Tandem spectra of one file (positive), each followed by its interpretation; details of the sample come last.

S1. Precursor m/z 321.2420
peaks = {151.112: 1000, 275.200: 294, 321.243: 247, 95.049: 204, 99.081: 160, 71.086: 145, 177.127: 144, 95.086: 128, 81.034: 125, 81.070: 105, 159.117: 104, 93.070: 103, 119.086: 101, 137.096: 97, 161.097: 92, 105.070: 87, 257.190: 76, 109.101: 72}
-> Ion C20H33O3+, likely [M+H]+ of C20H32O3; structure open. Estimated probability 0.78. It comes off at 14.8 min.
Assigned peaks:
321.243 C20H33O3+ (precursor)
275.200 C18H27O2+ loss of C2H6O
257.190 C18H25O+ loss of C2H8O2
177.127 C12H17O+
161.097 C11H13O+
159.117 C12H15+
151.112 C10H15O+
137.096 C9H13O+
119.086 C9H11+
109.101 C8H13+
105.070 C8H9+
99.081 C6H11O+
95.086 C7H11+
95.049 C6H7O+
93.070 C7H9+
81.070 C6H9+
81.034 C5H5O+
71.086 C5H11+

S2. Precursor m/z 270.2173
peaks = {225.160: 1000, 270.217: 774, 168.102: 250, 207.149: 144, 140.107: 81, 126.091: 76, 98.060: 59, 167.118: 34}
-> Ion C14H28N3O2+, likely [M+H]+ of C14H27N3O2; structure open. Estimated probability 0.90. It comes off at 14.9 min.
Assigned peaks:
270.217 C14H28N3O2+ (precursor)
225.160 C12H21N2O2+ loss of C2H7N
207.149 C12H19N2O+ loss of C2H9NO
168.102 C9H14NO2+
140.107 C8H14NO+
126.091 C7H12NO+
98.060 C5H8NO+

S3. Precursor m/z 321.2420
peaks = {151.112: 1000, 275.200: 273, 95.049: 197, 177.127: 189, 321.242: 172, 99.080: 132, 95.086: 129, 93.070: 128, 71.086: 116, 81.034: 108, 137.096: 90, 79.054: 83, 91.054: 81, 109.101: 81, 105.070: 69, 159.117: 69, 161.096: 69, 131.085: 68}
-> Ion C20H33O3+, likely [M+H]+ of C20H32O3; structure open. Estimated probability 0.88. It comes off at 15.0 min.
Assigned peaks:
321.242 C20H33O3+ (precursor)
275.200 C18H27O2+ loss of C2H6O
177.127 C12H17O+
161.096 C11H13O+
159.117 C12H15+
151.112 C10H15O+
137.096 C9H13O+
131.085 C10H11+
109.101 C8H13+
105.070 C8H9+
99.080 C6H11O+
95.086 C7H11+
95.049 C6H7O+
93.070 C7H9+
91.054 C7H7+
81.034 C5H5O+
79.054 C6H7+
71.086 C5H11+

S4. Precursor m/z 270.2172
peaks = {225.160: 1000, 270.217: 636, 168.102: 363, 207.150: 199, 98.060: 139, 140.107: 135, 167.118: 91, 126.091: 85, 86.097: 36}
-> Ion C14H28N3O2+, likely [M+H]+ of C14H27N3O2; structure open. Estimated probability 0.90. It comes off at 15.0 min.
Assigned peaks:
270.217 C14H28N3O2+ (precursor)
225.160 C12H21N2O2+ loss of C2H7N
207.150 C12H19N2O+ loss of C2H9NO
168.102 C9H14NO2+
167.118 C9H15N2O+
140.107 C8H14NO+
126.091 C7H12NO+
98.060 C5H8NO+

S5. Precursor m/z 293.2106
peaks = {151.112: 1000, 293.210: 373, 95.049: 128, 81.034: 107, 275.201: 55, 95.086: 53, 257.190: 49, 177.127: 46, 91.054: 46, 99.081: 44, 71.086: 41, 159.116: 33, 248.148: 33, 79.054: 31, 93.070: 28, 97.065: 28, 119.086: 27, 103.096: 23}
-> Ion formula C18H29O3+; adduct and structure open. Estimated probability 1.00. It comes off at 14.9 min.
Assigned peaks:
293.210 C18H29O3+ (precursor)
275.201 C18H27O2+ loss of H2O
257.190 C18H25O+ loss of 2 H2O
177.127 C12H17O+
151.112 C10H15O+
99.081 C6H11O+
95.086 C7H11+
95.049 C6H7O+
91.054 C7H7+
81.034 C5H5O+
71.086 C5H11+

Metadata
Source: Solanum lycopersicum
MS platform: Q Exactive
Method: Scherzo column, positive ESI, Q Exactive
Material: Seedling
Extract: methanol-water (1:1)
Time: 2 days post planting
Title: Tomato Endophyte Positive Mode
MassIVE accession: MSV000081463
